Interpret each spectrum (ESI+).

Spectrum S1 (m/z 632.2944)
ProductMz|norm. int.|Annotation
164.1068|9|C10H14NO+
194.1181|16|
198.0671|24|
212.1278|40|
226.0630|19|
230.1389|100|C11H20NO4+
231.1419|15|
248.1497|11|C11H22NO5+
437.1827|12|C26H24F3N2O+
465.1786|9|C26H26FN2O5+
596.2720|35|C33H37F3N3O4+
597.2773|11|
614.2829|26|C33H39F3N3O5+
632.2939|63|C33H41F3N3O6+ precursor
Ion C33H41F3N3O6+; neutral C33H40F3N3O6, RDBE 14; structure open. Observed at 2.8 min.

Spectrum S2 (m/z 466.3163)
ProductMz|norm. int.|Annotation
105.0687|15|
107.0848|11|
161.1341|9|
198.0660|7|
211.1475|10|C16H19+
213.1619|11|
227.1770|9|
319.2393|9|
337.2508|19|C24H33O+
412.2847|100|C26H38NO3+
413.2876|21|
430.2948|39|C26H40NO4+
431.3025|10|
449.3134|11|C26H43NO5+•
Tentative: glycocholic acid (C26H43NO6, [M+H]+), CC(CCC(O)=NCC(=O)O)C1CCC2C3C(O)CC4CC(O)CCC4(C)C3CC(O)C12C, or a close isomer. Observed at 3.0 min.

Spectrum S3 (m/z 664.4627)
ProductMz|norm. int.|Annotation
133.0885|17|
147.0823|5|
191.1066|8|C12H15O2+
233.1898|15|C16H25O+
277.2174|11|C18H29O2+
278.2202|5|
647.4359|24|C34H63O11+
648.4495|7|
664.4637|100|C34H66NO11+ precursor
Ion formula C34H66NO11+; adduct and structure open. Class: Benzene and substituted derivatives. Confidence 0.99. Observed at 5.4 min.

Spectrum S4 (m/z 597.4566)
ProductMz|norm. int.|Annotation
133.0853|33|C6H13O3+
177.1123|26|C8H17O4+
221.1369|7|C10H21O5+
239.1541|5|
327.2031|9|C14H31O8+
371.2252|11|C16H35O9+
415.2531|100|C18H39O10+
416.2553|24|
417.2597|11|
450.3357|5|
594.4247|8|
595.3922|6|
595.4271|11|
C31H65O10+; most likely C31H64O10 as [M+H]+. No structure assigned. Class: Organooxygen compounds. Confidence 0.93. Observed at 7.0 min.
Possible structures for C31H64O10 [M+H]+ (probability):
CCCCCCCCCCCC(C)OCCOCCOCCOCCOCCOCCOCCOCCOCCO (in silico) 0.07
CCCCCCCCCCCCCOCCOCCOCCOCCOCCOCCOCCOCCOCCO 0.06
CCCCCCCC(CCCCC)OCCOCCOCCOCCOCCOCCOCCOCCOCCO 0.04
other 0.83

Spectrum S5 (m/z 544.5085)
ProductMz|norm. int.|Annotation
190.1586|5|C13H20N+
330.3156|28|C23H40N+
331.3182|7|
358.3468|43|C25H44N+
359.3474|20|
384.3200|5|
401.3941|8|
414.3722|32|C28H48NO+
415.3763|8|
442.4037|37|C30H52NO+
443.4060|31|
526.4996|6|C36H64NO+
542.4884|12|
544.5084|100|C36H66NO2+ precursor
Ion formula C36H66NO2+; adduct and structure open. Confidence 0.92. Observed at 9.3 min.

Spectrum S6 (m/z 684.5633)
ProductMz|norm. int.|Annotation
127.1472|2|C9H19+
133.0854|17|
177.1122|8|
221.1396|3|
309.1894|2|C14H29O7+
341.3443|2|
385.3701|2|
415.2520|4|C18H39O10+
667.5370|24|C36H75O10+
667.6318|2|
668.5366|13|
669.5441|3|
682.4595|2|
684.5627|100|C36H78NO10+ precursor
C36H78NO10+; most likely C36H74O10 as [M+NH4]+. No structure assigned. Class: Organooxygen compounds. Confidence 0.94. Observed at 10.0 min.
Possible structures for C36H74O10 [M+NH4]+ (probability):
CCCCCCCCCCCCCCCCCCOCCOCCOCCOCCOCCOCCOCCOCCOCCO 0.50
other 0.50

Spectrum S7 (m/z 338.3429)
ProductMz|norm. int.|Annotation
109.1008|5|C8H13+
114.0915|9|C6H12NO+
128.1083|4|
135.1161|7|C10H15+
149.1318|4|C11H17+
163.1483|4|C12H19+
177.1639|5|C13H21+
198.1856|5|C12H24NO+
240.2321|5|C15H30NO+
303.3058|15|C22H39+
304.3053|6|
321.3156|31|C22H41O+
322.3192|5|
338.3425|100|C22H44NO+ precursor
C22H44NO+; most likely C22H43NO as [M+H]+. No structure assigned. Confidence 0.95. Observed at 10.1 min.

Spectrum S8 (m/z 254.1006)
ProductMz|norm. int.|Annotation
112.0435|3|
112.0770|2|
172.0971|100|C8H14NO3+
173.1011|11|
186.1128|4|C9H16NO3+
194.0816|6|C10H12NO3+
195.0891|2|
254.1009|31|C10H17NNaO5+ precursor
C10H17NNaO5+; most likely C10H17NO5 as [M+Na]+. No structure assigned. Class: Carboxylic acids and derivatives. Confidence 0.91. Observed at 11.6 min.
Possible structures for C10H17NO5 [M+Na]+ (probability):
2-[acetyl(2-acetyloxyethyl)amino]ethyl acetate, CC(=O)OCCN(CCOC(C)=O)C(C)=O 0.42
(2-acetamido-3-acetyloxybutyl) acetate, CC(=O)NC(COC(C)=O)C(C)OC(C)=O 0.04
CC(=O)OCC(COC(C)=O)N(C)C(C)=O (in silico) 0.03
other 0.51

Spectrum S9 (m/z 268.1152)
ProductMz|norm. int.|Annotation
101.0594|22|C5H9O2+
172.0962|67|C8H14NO3+
186.1135|100|C9H16NO3+
187.1169|12|
188.1190|10|
194.0763|5|
208.0939|10|C9H15NNaO3+
268.1157|59|C11H19NNaO5+ precursor
C11H19NNaO5+; most likely C11H19NO5 as [M+Na]+. No structure assigned. Class: Carboxylic acids and derivatives. Confidence 0.96. Observed at 11.9 min.
Possible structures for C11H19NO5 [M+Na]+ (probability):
CCC(=O)OCCN(CCOC(C)=O)C(C)=O (in silico) 0.11
2-[formyl(2-propanoyloxyethyl)amino]ethyl propanoate, CCC(=O)OCCN(C=O)CCOC(=O)CC 0.09
other 0.80

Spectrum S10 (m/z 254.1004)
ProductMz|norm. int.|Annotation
101.0597|4|C5H9O2+
112.0780|2|
172.0972|100|C8H14NO3+
173.1001|15|
186.1162|5|
194.0788|6|C8H13NNaO3+
252.1305|4|
254.1008|30|C10H17NNaO5+ precursor
C10H17NNaO5+; most likely C10H17NO5 as [M+Na]+. No structure assigned. Class: Carboxylic acids and derivatives. Confidence 0.91. Observed at 12.1 min.
Possible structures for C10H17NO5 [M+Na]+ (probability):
2-[acetyl(2-acetyloxyethyl)amino]ethyl acetate, CC(=O)OCCN(CCOC(C)=O)C(C)=O 0.42
(2-acetamido-3-acetyloxybutyl) acetate, CC(=O)NC(COC(C)=O)C(C)OC(C)=O 0.04
CC(=O)OCC(COC(C)=O)N(C)C(C)=O (in silico) 0.03
other 0.51

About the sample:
Source: Cyanobacteria
Mass spectrometer: maXis
Dataset: Cyanobacteria Plate 32 33 34
